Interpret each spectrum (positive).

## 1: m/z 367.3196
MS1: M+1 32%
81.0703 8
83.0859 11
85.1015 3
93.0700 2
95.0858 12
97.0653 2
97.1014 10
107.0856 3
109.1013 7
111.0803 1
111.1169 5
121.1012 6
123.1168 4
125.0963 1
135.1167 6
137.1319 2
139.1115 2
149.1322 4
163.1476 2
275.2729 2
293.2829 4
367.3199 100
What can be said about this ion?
The ion is C23H43O3+. RT 12.5 min. Energy setting: 25.
Peak assignments: 81.0703 = C6H9+; 83.0859 = C6H11+; 85.1015 = C6H13+; 93.0700 = C7H9+; 95.0858 = C7H11+; 97.0653 = C6H9O+; 97.1014 = C7H13+; 107.0856 = C8H11+; 109.1013 = C8H13+; 111.0803 = C7H11O+; 111.1169 = C8H15+; 121.1012 = C9H13+; 123.1168 = C9H15+; 125.0963 = C8H13O+; 135.1167 = C10H15+; 137.1319 = C10H17+; 139.1115 = C9H15O+; 149.1322 = C11H17+; 163.1476 = C12H19+; 275.2729 = C20H35+; 367.3199 = precursor

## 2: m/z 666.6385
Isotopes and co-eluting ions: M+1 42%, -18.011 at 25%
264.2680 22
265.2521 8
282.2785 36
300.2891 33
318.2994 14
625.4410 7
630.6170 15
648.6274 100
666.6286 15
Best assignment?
Ion C42H84NO4+, likely [M+H]+ of C42H83NO4; structure open. RT 12.5 min. Energy setting: 25.
Peak assignments: 264.2680 = C18H34N+; 265.2521 = C18H33O+; 282.2785 = C18H36NO+; 300.2891 = C18H38NO2+; 318.2994 = C18H40NO3+; 630.6170 = C42H80NO2+; 648.6274 = C42H82NO3+

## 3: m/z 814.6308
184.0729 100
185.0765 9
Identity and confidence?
Ion C46H89NO8P+, likely [M+H]+ of C46H88NO8P; structure open. Class: Glycerophospholipids. RT 12.5 min. Energy setting: 25.
Peak assignments: 184.0729 = C5H15NO4P+

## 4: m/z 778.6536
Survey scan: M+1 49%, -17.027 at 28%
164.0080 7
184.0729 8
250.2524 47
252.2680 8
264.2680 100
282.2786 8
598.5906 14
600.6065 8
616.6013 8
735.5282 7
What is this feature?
Ion C47H88NO7+, likely [M+H-H2O]+ of C47H89NO8; structure open. Class: Sphingolipids. RT 12.5 min. Energy setting: 25.
Peak assignments: 250.2524 = C17H32N+; 252.2680 = C17H34N+; 264.2680 = C18H34N+; 282.2786 = C18H36NO+; 598.5906 = C41H76NO+; 600.6065 = C41H78NO+; 616.6013 = C41H78NO2+

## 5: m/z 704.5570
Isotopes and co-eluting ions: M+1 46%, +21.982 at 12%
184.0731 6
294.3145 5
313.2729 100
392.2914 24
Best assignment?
Lipid PE O-34:1 (C39H78NO7P, [M+H]+), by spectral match. Sum composition; the individual chains are not resolved. RT 12.6 min. Energy setting: 25.
Peak assignments: 184.0731 = C5H15NO4P+; 313.2729 = C19H37O3+; 392.2914 = C20H43NO4P+

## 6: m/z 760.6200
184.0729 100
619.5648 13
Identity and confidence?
Lipid PC O-35:1 (C43H86NO7P, [M+H]+); chains and positions are not fixed. RT 12.6 min. Energy setting: 25.
Peak assignments: 184.0729 = C5H15NO4P+; 619.5648 = C40H75O4+

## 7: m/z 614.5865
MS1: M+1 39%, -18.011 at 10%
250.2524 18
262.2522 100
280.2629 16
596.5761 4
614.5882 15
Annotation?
C41H76NO2+ fits the precursor and fragments; [M+H]+ of C41H75NO2. Structure not assigned. RT 12.6 min. Energy setting: 25.
Peak assignments: 250.2524 = C17H32N+; 262.2522 = C18H32N+; 280.2629 = C18H34NO+; 596.5761 = C41H74NO+; 614.5882 = precursor

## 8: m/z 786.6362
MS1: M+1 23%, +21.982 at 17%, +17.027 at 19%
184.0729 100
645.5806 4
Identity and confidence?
Ion C45H89NO7P+, likely [M+H]+ of C45H88NO7P; structure open. RT 12.6 min. Energy setting: 25.
Peak assignments: 184.0729 = C5H15NO4P+; 645.5806 = C42H77O4+

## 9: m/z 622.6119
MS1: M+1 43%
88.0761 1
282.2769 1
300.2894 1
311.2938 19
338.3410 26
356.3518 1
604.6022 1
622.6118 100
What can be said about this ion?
The ion is C40H80NO3+. RT 12.6 min. Energy setting: 25.
Peak assignments: 88.0761 = C4H10NO+; 300.2894 = C18H38NO2+; 311.2938 = C20H39O2+; 338.3410 = C22H44NO+; 356.3518 = C22H46NO2+; 604.6022 = C40H78NO2+; 622.6118 = precursor

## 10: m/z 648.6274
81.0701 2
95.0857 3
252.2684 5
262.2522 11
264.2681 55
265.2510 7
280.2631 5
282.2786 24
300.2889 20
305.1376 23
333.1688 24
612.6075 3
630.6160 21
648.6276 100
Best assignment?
Lipid Cer 42:2;O2 (C42H81NO3, [M+H]+); chains and positions are not fixed. RT 12.6 min. Energy setting: 25.
Peak assignments: 81.0701 = C6H9+; 95.0857 = C7H11+; 252.2684 = C17H34N+; 262.2522 = C18H32N+; 264.2681 = C18H34N+; 280.2631 = C18H34NO+; 282.2786 = C18H36NO+; 300.2889 = C18H38NO2+; 612.6075 = C42H78NO+; 648.6276 = precursor

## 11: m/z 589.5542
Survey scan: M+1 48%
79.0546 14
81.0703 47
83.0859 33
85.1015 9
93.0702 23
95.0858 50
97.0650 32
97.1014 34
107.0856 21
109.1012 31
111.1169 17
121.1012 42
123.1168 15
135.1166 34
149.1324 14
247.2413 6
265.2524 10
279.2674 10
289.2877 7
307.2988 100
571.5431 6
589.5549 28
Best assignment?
The ion is C39H73O3+. RT 12.6 min. Energy setting: 25.
Peak assignments: 79.0546 = C6H7+; 81.0703 = C6H9+; 83.0859 = C6H11+; 85.1015 = C6H13+; 93.0702 = C7H9+; 95.0858 = C7H11+; 97.0650 = C6H9O+; 97.1014 = C7H13+; 107.0856 = C8H11+; 109.1012 = C8H13+; 111.1169 = C8H15+; 121.1012 = C9H13+; 123.1168 = C9H15+; 135.1166 = C10H15+; 149.1324 = C11H17+; 247.2413 = C18H31+; 265.2524 = C18H33O+; 279.2674 = C19H35O+; 307.2988 = C21H39O+; 589.5549 = precursor

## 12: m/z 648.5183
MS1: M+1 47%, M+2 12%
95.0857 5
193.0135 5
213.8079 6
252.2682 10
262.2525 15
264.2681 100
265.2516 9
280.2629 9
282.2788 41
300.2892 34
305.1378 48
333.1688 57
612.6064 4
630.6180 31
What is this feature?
Tentative composition C39H70NO6+. RT 12.6 min. Energy setting: 25.
Peak assignments: 95.0857 = C7H11+; 193.0135 = C9H5O5+; 252.2682 = C17H34N+; 262.2525 = C18H32N+; 264.2681 = C18H34N+; 280.2629 = C18H34NO+; 282.2788 = C18H36NO+; 300.2892 = C18H38NO2+; 305.1378 = C17H21O5+; 333.1688 = C19H25O5+

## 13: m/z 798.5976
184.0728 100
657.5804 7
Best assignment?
The ion is C45H85NO8P+. RT 12.6 min. Energy setting: 25.
Peak assignments: 184.0728 = C5H15NO4P+; 657.5804 = C43H77O4+

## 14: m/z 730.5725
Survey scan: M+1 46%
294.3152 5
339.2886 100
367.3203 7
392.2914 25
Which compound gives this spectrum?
The ion is C41H81NO7P+. RT 12.6 min. Energy setting: 25.
Peak assignments: 294.3152 = C20H40N+; 339.2886 = C21H39O3+; 367.3203 = C23H43O3+; 392.2914 = C20H43NO4P+

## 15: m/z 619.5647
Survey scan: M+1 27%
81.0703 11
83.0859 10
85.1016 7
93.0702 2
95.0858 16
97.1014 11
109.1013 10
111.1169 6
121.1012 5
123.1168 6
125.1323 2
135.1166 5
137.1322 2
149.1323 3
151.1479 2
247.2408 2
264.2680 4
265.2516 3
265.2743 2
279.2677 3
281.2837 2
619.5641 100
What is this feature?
Ion C40H75O4+, likely [M+H-H2O]+ of C40H76O5; structure open. Class: Glycerolipids. RT 12.6 min. Energy setting: 25.
Peak assignments: 81.0703 = C6H9+; 83.0859 = C6H11+; 85.1016 = C6H13+; 93.0702 = C7H9+; 95.0858 = C7H11+; 97.1014 = C7H13+; 109.1013 = C8H13+; 111.1169 = C8H15+; 121.1012 = C9H13+; 123.1168 = C9H15+; 125.1323 = C9H17+; 135.1166 = C10H15+; 137.1322 = C10H17+; 149.1323 = C11H17+; 151.1479 = C11H19+; 279.2677 = C19H35O+; 281.2837 = C19H37O+; 619.5641 = precursor

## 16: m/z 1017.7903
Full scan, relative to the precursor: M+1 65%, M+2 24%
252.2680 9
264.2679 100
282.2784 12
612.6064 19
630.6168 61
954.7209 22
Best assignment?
Lipid Hex2Cer 44:2;O2 (C56H105NO13, [M+NH4]+); chains and positions are not fixed. RT 12.6 min. Energy setting: 25.
Peak assignments: 252.2680 = C17H34N+; 264.2679 = C18H34N+; 282.2784 = C18H36NO+; 612.6064 = C42H78NO+; 630.6168 = C42H80NO2+

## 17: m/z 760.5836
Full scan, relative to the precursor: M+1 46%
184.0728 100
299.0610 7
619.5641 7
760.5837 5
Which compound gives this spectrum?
The ion is C42H83NO8P+. RT 12.6 min. Energy setting: 25.
Peak assignments: 184.0728 = C5H15NO4P+; 760.5837 = precursor

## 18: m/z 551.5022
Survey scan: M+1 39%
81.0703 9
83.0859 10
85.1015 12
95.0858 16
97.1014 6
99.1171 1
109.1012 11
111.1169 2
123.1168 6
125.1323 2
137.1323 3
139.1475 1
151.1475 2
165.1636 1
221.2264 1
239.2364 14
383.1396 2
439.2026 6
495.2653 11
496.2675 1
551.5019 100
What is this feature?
The ion is C35H67O4+. RT 12.7 min. Energy setting: 25.
Peak assignments: 81.0703 = C6H9+; 83.0859 = C6H11+; 85.1015 = C6H13+; 95.0858 = C7H11+; 97.1014 = C7H13+; 99.1171 = C7H15+; 109.1012 = C8H13+; 111.1169 = C8H15+; 123.1168 = C9H15+; 125.1323 = C9H17+; 137.1323 = C10H17+; 139.1475 = C10H19+; 151.1475 = C11H19+; 165.1636 = C12H21+; 221.2264 = C16H29+; 239.2364 = C16H31O+; 551.5019 = precursor

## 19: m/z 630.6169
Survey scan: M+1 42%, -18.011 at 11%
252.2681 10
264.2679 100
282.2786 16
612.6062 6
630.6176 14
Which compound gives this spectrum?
The ion is C42H80NO2+. RT 12.7 min. Energy setting: 25.
Peak assignments: 252.2681 = C17H34N+; 264.2679 = C18H34N+; 282.2786 = C18H36NO+; 612.6062 = C42H78NO+; 630.6176 = precursor

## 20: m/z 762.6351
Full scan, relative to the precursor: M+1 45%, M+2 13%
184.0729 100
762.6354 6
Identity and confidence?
The ion is C43H89NO7P+. RT 12.7 min. Energy setting: 25.
Peak assignments: 184.0729 = C5H15NO4P+; 762.6354 = precursor

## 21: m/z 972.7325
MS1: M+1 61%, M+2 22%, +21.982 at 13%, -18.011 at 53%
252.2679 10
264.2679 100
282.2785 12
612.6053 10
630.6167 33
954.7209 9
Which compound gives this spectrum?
Ion C54H102NO13+, likely [M+H]+ of C54H101NO13; structure open. Class: Sphingolipids. RT 12.7 min. Energy setting: 25.
Peak assignments: 252.2679 = C17H34N+; 264.2679 = C18H34N+; 282.2785 = C18H36NO+; 630.6167 = C42H80NO2+

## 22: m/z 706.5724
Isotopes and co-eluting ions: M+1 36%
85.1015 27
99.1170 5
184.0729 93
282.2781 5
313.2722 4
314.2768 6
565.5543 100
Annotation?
The ion is C39H81NO7P+. Class: Glycerophospholipids. RT 12.7 min. Energy setting: 25.
Peak assignments: 85.1015 = C6H13+; 99.1170 = C7H15+; 184.0729 = C5H15NO4P+; 565.5543 = C37H73O3+

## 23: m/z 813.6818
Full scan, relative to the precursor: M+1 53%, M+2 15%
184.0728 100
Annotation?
Ion C47H94N2O6P+, likely [M+H]+ of C47H93N2O6P; structure open. RT 12.7 min. Energy setting: 25.
Peak assignments: 184.0728 = C5H15NO4P+

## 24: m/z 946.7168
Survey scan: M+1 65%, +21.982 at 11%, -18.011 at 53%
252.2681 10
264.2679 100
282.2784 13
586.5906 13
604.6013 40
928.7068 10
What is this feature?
Ion C52H100NO13+, likely [M+H]+ of C52H99NO13; structure open. Class: Sphingolipids. RT 12.7 min. Energy setting: 25.
Peak assignments: 252.2681 = C17H34N+; 264.2679 = C18H34N+; 282.2784 = C18H36NO+; 586.5906 = C40H76NO+; 604.6013 = C40H78NO2+; 928.7068 = C52H98NO12+

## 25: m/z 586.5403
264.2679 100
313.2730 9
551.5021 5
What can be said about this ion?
The ion is C35H72NO5+. This ion alone may not settle the call. RT 12.7 min. Energy setting: 25.
Peak assignments: 264.2679 = C18H34N+; 313.2730 = C19H37O3+; 551.5021 = C35H67O4+

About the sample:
Species: Homo sapiens
Mass spectrometer: ABI Sciex 6600 TripleTOF
Strain: PLC/PRF/5 (PLC) hepatocellular carcinoma cell line
Genotype: wild type
Material: Cultured cells
Run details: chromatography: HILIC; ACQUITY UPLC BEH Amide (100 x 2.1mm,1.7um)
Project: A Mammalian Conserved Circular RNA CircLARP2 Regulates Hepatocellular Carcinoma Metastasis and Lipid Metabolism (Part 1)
